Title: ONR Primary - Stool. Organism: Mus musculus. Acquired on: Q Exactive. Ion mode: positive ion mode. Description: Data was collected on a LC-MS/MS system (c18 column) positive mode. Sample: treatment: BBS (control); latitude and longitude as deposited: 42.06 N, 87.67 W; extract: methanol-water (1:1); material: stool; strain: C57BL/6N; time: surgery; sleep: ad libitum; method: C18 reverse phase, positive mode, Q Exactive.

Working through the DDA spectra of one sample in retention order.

{"title": "F1", "precursor_charge": "1+", "prec_mz": 219.1383, "rt_sec": 182, "peak_mz": [67.0544, 81.0700, 91.0542, 93.0701, 105.0699, 107.0854, 117.0701, 119.0853, 131.0856, 133.1009, 135.0806, 145.1011, 157.1005, 159.0803, 159.1166, 161.0961, 173.1327, 175.1114, 183.1171, 191.1428, 201.1266, 219.1379], "I": [68, 59, 77, 66, 97, 95, 87, 59, 297, 71, 99, 109, 72, 99, 537, 68, 290, 75, 103, 177, 348, 999], "annotation": ["C5H7+ (loss of C9H12O2)", "C6H9+ (loss of C8H10O2)", "C7H7+ (loss of C7H12O2)", "C7H9+ (loss of C7H10O2)", "C8H9+ (loss of C6H10O2)", "C8H11+ (loss of C6H8O2)", "C9H9+ (loss of C5H10O2)", "C9H11+ (loss of C5H8O2)", "C10H11+ (loss of C4H8O2)", "C10H13+ (loss of C4H6O2)", "C9H11O+ (loss of C5H8O)", "C11H13+ (loss of C3H6O2)", "C12H13+ (loss of C2H6O2)", "C11H11O+ (loss of C3H8O)", "C12H15+ (loss of C2H4O2)", "C11H13O+ (loss of C3H6O)", "C13H17+ (loss of CH2O2)", "C12H15O+ (loss of C2H4O)", "C14H15+ (loss of 2 H2O)", "C13H19O+ (loss of CO)", "C14H17O+ (loss of H2O)", "C14H19O2+ precursor"]}
Composition C14H19O2+; not identified further.

{"title": "F2", "precursor_charge": "1+", "prec_mz": 436.2232, "rt_sec": 184, "peak_mz": [70.0653, 72.0810, 84.0810, 145.0279, 146.0362, 203.0945, 235.9541, 263.0706, 265.0858, 290.0828, 291.0648, 303.3759, 347.1369, 348.1225, 365.1491, 419.1964, 436.2227], "I": [27, 173, 50, 110, 94, 58, 32, 39, 102, 43, 234, 30, 55, 612, 43, 354, 999], "annotation": ["C4H8N+", "C4H10N+", "C5H10N+", "C9H5O2+", "C9H6O2+•", "", "", "C17H11O3+ (loss of C8H19N3O)", "C17H13O3+ (loss of C8H17N3O)", "", "C18H11O4+ (loss of C7H19N3)", "", "", "C21H18NO4+ (loss of C4H12N2)", "C21H21N2O4+ (loss of C4H9N)", "C25H27N2O4+ (loss of NH3)", "C25H30N3O4+ precursor"]}
C25H30N3O4+; most likely C25H29N3O4 as [M+H]+. No structure assigned.
Possible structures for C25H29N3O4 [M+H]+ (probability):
  Cadabicine, O=C1C=Cc2ccc(O)c(c2)Oc2ccc(cc2)C=CC(=O)NCCCNCCCCN1 (0.22)
  O=C1C=Cc2ccc(cc2)Oc2cc(ccc2O)C=CC(=O)NCCCNCCCCN1 (in silico) (0.06)
  none of these (0.72)

{"title": "F3", "precursor_charge": "1+", "prec_mz": 197.1172, "rt_sec": 185, "peak_mz": [55.0548, 67.0548, 71.0130, 79.0547, 81.0704, 83.0494, 83.0857, 91.0542, 93.0701, 97.1015, 107.0853, 109.1015, 113.9640, 123.1173, 125.0963, 127.1116, 131.9752, 133.1016, 135.0813, 151.1124, 153.0910, 197.1166], "I": [93, 281, 999, 167, 206, 77, 66, 674, 81, 65, 353, 252, 180, 61, 168, 364, 64, 289, 91, 66, 546, 88], "annotation": ["C4H7+ (loss of C7H10O3)", "C5H7+ (loss of C6H10O3)", "C3H3O2+ (loss of C8H14O)", "C6H7+ (loss of C5H10O3)", "C6H9+ (loss of C5H8O3)", "C5H7O+ (loss of C6H10O2)", "C6H11+ (loss of C5H6O3)", "C7H7+ (loss of C4H10O3)", "C7H9+ (loss of C4H8O3)", "C7H13+ (loss of C4H4O3)", "C8H11+ (loss of C3H6O3)", "C8H13+ (loss of C3H4O3)", "", "C9H15+ (loss of C2H2O3)", "C8H13O+ (loss of C3H4O2)", "C8H15O+ (loss of C3H2O2)", "", "C10H13+ (loss of CH2O2 + H2O)", "C9H11O+ (loss of C2H6O2)", "C10H15O+ (loss of CH2O2)", "C9H13O2+ (loss of C2H4O)", "C11H17O3+ precursor"]}
Composition C11H17O3+; not identified further.

{"title": "F4", "precursor_charge": "1+", "prec_mz": 443.2288, "rt_sec": 187, "peak_mz": [60.0561, 72.0810, 86.0962, 97.0761, 107.0490, 114.1025, 131.1290, 225.0912, 260.1285, 267.1007, 285.1117, 295.0957, 319.1748, 384.1804, 425.2177, 443.2282], "I": [145, 632, 48, 107, 91, 786, 473, 178, 60, 131, 78, 62, 51, 56, 93, 999], "annotation": ["", "C4H10N+", "C5H12N+", "C5H9N2+", "C7H7O+", "C5H12N3+", "C5H15N4+", "C15H13O2+", "C15H18NO3+ (loss of C8H13N3O2)", "", "C17H17O4+ (loss of C6H14N4O)", "C18H15O4+ (loss of C5H16N4O)", "", "C22H26NO5+ (loss of CH5N3)", "C23H29N4O4+ (loss of H2O)", "C23H31N4O5+ precursor"]}
C23H31N4O5+; most likely C23H30N4O5 as [M+H]+. No structure assigned.

{"title": "F5", "precursor_charge": "1+", "prec_mz": 293.1860, "rt_sec": 188, "peak_mz": [83.0856, 108.0807, 126.0911, 150.0914, 151.1119, 168.1019, 293.1817], "I": [53, 340, 69, 136, 43, 999, 43], "annotation": ["C6H11+", "C7H10N+ (loss of C9H15NO3)", "C7H12NO+ (loss of C9H13NO2)", "C9H12NO+ (loss of C7H13NO2)", "C10H15O+ (loss of C6H10N2O2)", "C9H14NO2+ (loss of C7H11NO)", ""]}
Composition C16H25N2O3+; not identified further.

{"title": "F6", "precursor_charge": "1+", "prec_mz": 194.1175, "rt_sec": 188, "peak_mz": [58.0656, 71.9520, 81.0336, 107.0490, 133.1012, 135.0439, 147.1166, 194.1174], "I": [165, 55, 40, 37, 56, 635, 37, 999], "annotation": ["C3H8N+ (loss of C8H8O2)", "", "C5H5O+ (loss of C6H11NO)", "C7H7O+ (loss of C4H9NO)", "C10H13+ (loss of CH3NO2)", "C8H7O2+ (loss of C3H9N)", "", "C11H16NO2+ precursor"]}
Composition C11H16NO2+; not identified further.
Possible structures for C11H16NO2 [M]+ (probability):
  (4-carboxyphenyl)methyl-trimethylazanium, C[N+](C)(C)Cc1ccc(C(=O)O)cc1 (0.30)
  none of these (0.70)

{"title": "F7", "precursor_charge": "1+", "prec_mz": 285.1119, "rt_sec": 189, "peak_mz": [81.0700, 84.0807, 91.0539, 107.0493, 110.0715, 119.0860, 121.0286, 121.0645, 131.0853, 145.0647, 147.0804, 147.1159, 173.0603, 199.0755, 221.0979, 225.0914, 239.1069, 239.1783, 249.0914, 267.1011, 267.1291, 267.2174], "I": [55, 56, 53, 480, 53, 100, 68, 450, 52, 352, 97, 55, 79, 659, 64, 171, 242, 165, 189, 999, 75, 91], "annotation": ["C6H9+", "", "C7H7+ (loss of C10H10O4)", "C7H7O+ (loss of C10H10O3)", "", "C9H11+ (loss of C8H6O4)", "C7H5O2+ (loss of C10H12O2)", "C8H9O+ (loss of C9H8O3)", "C10H11+ (loss of C7H6O4)", "C10H9O+ (loss of C7H8O3)", "C10H11O+ (loss of C7H6O3)", "", "C11H9O2+ (loss of C6H8O2)", "C13H11O2+ (loss of C4H6O2)", "", "C15H13O2+ (loss of C2H4O2)", "C16H15O2+ (loss of CH2O2)", "", "C17H13O2+ (loss of 2 H2O)", "C17H15O3+ (loss of H2O)", "", ""]}
Composition C17H17O4+; not identified further.

{"title": "F8", "precursor_charge": "1+", "prec_mz": 325.2007, "rt_sec": 189, "peak_mz": [67.0544, 81.0701, 83.0495, 84.0809, 91.0543, 95.0856, 109.0651, 109.1013, 110.0716, 121.1010, 123.0804, 133.1012, 146.0576, 151.1121, 164.0709, 184.0734, 202.0836, 271.1707, 289.1800, 307.1911, 325.2013], "I": [67, 46, 173, 43, 61, 68, 71, 50, 60, 45, 64, 129, 220, 45, 132, 52, 999, 48, 66, 58, 107], "annotation": ["C5H7+", "C6H9+", "C5H7O+", "", "C7H7+", "C7H11+", "C7H9O+", "C8H13+", "", "C9H13+", "C8H11O+", "C10H13+ (loss of C8H16O5)", "", "C10H15O+ (loss of C8H14O4)", "", "", "", "", "C18H25O3+ (loss of 2 H2O)", "C18H27O4+ (loss of H2O)", "C18H29O5+ precursor"]}
Ion formula probably C18H29O5+. Another ion of the same compound would help confirm this.

{"title": "F9", "precursor_charge": "1+", "prec_mz": 162.0914, "rt_sec": 191, "peak_mz": [144.0807, 145.0843, 162.0912], "I": [999, 54, 276], "annotation": ["C10H10N+ (loss of H2O)", "", "C10H12NO+ precursor"]}
Composition C10H12NO+; not identified further. Class: Indoles and derivatives.

{"title": "F10", "precursor_charge": "1+", "prec_mz": 311.0909, "rt_sec": 192, "peak_mz": [107.0490, 210.0667, 211.0750, 219.0803, 237.0915, 247.0751, 248.0784, 265.0857, 311.0908], "I": [85, 45, 101, 61, 48, 999, 88, 125, 730], "annotation": ["C7H7O+", "", "C14H11O2+ (loss of C4H4O3)", "C16H11O+ (loss of C2H4O4)", "C16H13O2+ (loss of C2H2O3)", "C17H11O2+ (loss of CH2O2 + H2O)", "", "C17H13O3+ (loss of CH2O2)", "C18H15O5+ precursor"]}
C18H15O5+; most likely C18H14O5 as [M+H]+. No structure assigned.

{"title": "F11", "precursor_charge": "1+", "prec_mz": 133.1012, "rt_sec": 192, "peak_mz": [79.0544, 91.0542, 105.0699, 106.0730, 131.0854, 133.1011], "I": [45, 492, 999, 55, 51, 780], "annotation": ["C6H7+ (loss of C4H6)", "C7H7+ (loss of C3H6)", "C8H9+ (loss of C2H4)", "", "", "C10H13+ precursor"]}
Composition C10H13+; not identified further.

{"title": "F12", "precursor_charge": "1+", "prec_mz": 272.1967, "rt_sec": 193, "peak_mz": [87.0441, 100.1120, 125.1069, 144.1382, 146.0922, 157.1009, 243.1742, 254.1861, 272.1965], "I": [93, 200, 20, 37, 27, 11, 12, 255, 999], "annotation": ["C4H7O2+ (loss of C9H19N3O)", "C6H14N+ (loss of C7H12N2O3)", "C7H13N2+ (loss of C6H13NO3)", "C8H18NO+ (loss of C5H8N2O2)", "C5H12N3O2+ (loss of C8H14O)", "C12H13+ (loss of CH13N3O3)", "", "C13H24N3O2+ (loss of H2O)", "C13H26N3O3+ precursor"]}
Ion formula probably C13H26N3O3+.
